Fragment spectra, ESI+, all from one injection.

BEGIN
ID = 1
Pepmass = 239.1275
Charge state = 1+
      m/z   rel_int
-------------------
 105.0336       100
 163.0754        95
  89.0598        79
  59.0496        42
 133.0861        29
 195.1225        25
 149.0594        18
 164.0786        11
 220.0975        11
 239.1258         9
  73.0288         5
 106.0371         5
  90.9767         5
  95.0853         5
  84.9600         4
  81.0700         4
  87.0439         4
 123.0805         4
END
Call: Fragment formulas: 163.0754 C10H11O2+, 105.0336 C7H5O+. Likely formula C13H18O4 ([M+H]+, ion C13H19O4+). (p = 0.93). tR 76 s.
Possible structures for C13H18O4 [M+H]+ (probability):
  2-[2-(2-methoxyethoxy)ethoxy]-1-phenylethanone, COCCOCCOCC(=O)c1ccccc1 0.14
  1-(2-hydroxypropoxy)propan-2-yl benzoate, CC(O)COCC(C)OC(=O)c1ccccc1 0.09
  none of these 0.77

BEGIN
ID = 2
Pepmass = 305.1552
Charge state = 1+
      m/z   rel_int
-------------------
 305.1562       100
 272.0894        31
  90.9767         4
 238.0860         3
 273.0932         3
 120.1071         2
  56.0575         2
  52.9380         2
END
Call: No annotation. tR 95 s.

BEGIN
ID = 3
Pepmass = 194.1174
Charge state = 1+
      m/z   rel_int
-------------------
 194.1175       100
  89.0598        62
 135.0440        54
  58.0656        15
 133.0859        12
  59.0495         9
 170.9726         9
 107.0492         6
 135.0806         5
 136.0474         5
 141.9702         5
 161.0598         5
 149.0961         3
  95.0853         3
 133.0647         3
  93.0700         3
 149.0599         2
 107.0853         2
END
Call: Assigned ions: 135.0440 C8H7O2+, 58.0656 C3H8N+. Ion formula C11H16NO2+; adduct and structure open. (p = 1.00). tR 96 s.
Possible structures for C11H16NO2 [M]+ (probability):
  (4-carboxyphenyl)methyl-trimethylazanium, C[N+](C)(C)Cc1ccc(C(=O)O)cc1 0.15
  none of these 0.85

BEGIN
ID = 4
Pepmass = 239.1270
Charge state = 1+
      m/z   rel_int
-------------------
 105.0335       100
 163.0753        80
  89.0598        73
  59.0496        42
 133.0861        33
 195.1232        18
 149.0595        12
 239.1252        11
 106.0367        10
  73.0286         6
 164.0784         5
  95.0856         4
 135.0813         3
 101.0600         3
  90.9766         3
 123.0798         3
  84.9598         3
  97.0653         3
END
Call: Likely formula C13H18O4 ([M+H]+, ion C13H19O4+). (p = 0.94). tR 97 s.
Possible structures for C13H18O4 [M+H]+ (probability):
  2-[2-(2-methoxyethoxy)ethoxy]-1-phenylethanone, COCCOCCOCC(=O)c1ccccc1 0.14
  1-(2-hydroxypropoxy)propan-2-yl benzoate, CC(O)COCC(C)OC(=O)c1ccccc1 0.09
  none of these 0.77

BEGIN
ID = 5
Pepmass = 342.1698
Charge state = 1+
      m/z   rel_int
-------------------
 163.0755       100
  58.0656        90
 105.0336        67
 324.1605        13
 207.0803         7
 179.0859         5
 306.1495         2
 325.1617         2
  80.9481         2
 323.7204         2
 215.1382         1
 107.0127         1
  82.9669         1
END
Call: Ion formula C20H24NO4+; adduct and structure open. (p = 1.00). tR 106 s.

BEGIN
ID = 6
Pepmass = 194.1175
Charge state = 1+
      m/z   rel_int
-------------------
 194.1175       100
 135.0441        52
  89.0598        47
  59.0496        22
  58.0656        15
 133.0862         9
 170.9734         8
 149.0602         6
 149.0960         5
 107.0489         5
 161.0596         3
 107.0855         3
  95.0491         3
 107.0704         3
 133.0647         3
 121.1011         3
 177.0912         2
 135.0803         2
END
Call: Ion formula C11H16NO2+; adduct and structure open. (p = 1.00). tR 107 s.
Possible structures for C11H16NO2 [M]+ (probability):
  (4-carboxyphenyl)methyl-trimethylazanium, C[N+](C)(C)Cc1ccc(C(=O)O)cc1 0.15
  none of these 0.85

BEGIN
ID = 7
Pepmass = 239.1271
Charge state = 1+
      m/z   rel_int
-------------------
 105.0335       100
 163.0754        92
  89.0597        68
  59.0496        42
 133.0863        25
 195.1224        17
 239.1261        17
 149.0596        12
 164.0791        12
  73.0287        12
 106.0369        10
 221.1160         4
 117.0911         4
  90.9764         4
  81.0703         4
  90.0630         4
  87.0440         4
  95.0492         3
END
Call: Main product ions: 163.0754 C10H11O2+, 105.0335 C7H5O+, 89.0597 C4H9O2+, 59.0496 C3H7O+. Likely formula C13H18O4 ([M+H]+, ion C13H19O4+). (p = 0.94). tR 108 s.
Possible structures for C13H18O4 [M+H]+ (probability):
  2-[2-(2-methoxyethoxy)ethoxy]-1-phenylethanone, COCCOCCOCC(=O)c1ccccc1 0.14
  1-(2-hydroxypropoxy)propan-2-yl benzoate, CC(O)COCC(C)OC(=O)c1ccccc1 0.09
  none of these 0.77

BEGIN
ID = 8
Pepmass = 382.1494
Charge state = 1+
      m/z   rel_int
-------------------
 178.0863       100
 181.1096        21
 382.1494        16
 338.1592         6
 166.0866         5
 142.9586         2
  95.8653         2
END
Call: Ion formula C18H24NO8+; adduct and structure open. Another ion of the same compound would help confirm this. (p = 0.93). tR 109 s.

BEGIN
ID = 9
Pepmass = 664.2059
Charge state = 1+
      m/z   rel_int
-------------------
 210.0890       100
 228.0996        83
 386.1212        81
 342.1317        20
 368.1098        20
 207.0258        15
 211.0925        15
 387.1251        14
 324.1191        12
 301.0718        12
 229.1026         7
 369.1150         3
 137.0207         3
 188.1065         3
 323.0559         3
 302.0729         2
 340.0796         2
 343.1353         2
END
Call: Not annotated. tR 115 s.

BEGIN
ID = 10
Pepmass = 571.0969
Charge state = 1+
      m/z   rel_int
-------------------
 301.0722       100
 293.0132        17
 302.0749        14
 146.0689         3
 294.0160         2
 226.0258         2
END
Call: Not annotated. tR 116 s.

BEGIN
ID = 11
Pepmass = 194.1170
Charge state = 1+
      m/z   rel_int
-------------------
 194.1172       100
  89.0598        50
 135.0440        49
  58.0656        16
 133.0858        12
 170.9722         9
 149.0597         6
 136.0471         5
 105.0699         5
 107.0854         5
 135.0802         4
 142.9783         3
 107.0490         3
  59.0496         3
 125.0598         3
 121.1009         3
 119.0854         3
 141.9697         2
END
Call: Main product ions: 149.0597 C9H9O2+, 135.0440 C8H7O2+, 105.0699 C8H9+, 58.0656 C3H8N+. Ion formula C11H16NO2+; adduct and structure open. (p = 1.00). tR 120 s.
Possible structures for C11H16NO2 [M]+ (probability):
  (4-carboxyphenyl)methyl-trimethylazanium, C[N+](C)(C)Cc1ccc(C(=O)O)cc1 0.15
  none of these 0.85

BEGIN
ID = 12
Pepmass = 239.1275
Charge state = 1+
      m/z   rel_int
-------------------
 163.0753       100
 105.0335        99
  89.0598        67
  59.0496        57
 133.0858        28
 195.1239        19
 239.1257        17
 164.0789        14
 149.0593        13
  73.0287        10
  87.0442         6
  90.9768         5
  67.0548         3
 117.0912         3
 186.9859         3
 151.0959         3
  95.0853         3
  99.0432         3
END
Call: Likely formula C13H18O4 ([M+H]+, ion C13H19O4+). (p = 0.94). tR 121 s.
Possible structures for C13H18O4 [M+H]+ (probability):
  2-[2-(2-methoxyethoxy)ethoxy]-1-phenylethanone, COCCOCCOCC(=O)c1ccccc1 0.14
  1-(2-hydroxypropoxy)propan-2-yl benzoate, CC(O)COCC(C)OC(=O)c1ccccc1 0.09
  none of these 0.77

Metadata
Species: Homo sapiens
Acquired on: Q Exactive
Extract: ethanol-water (9:1)
Method: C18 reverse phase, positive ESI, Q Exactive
Tags: SEED, untargeted metabolomics, fecal
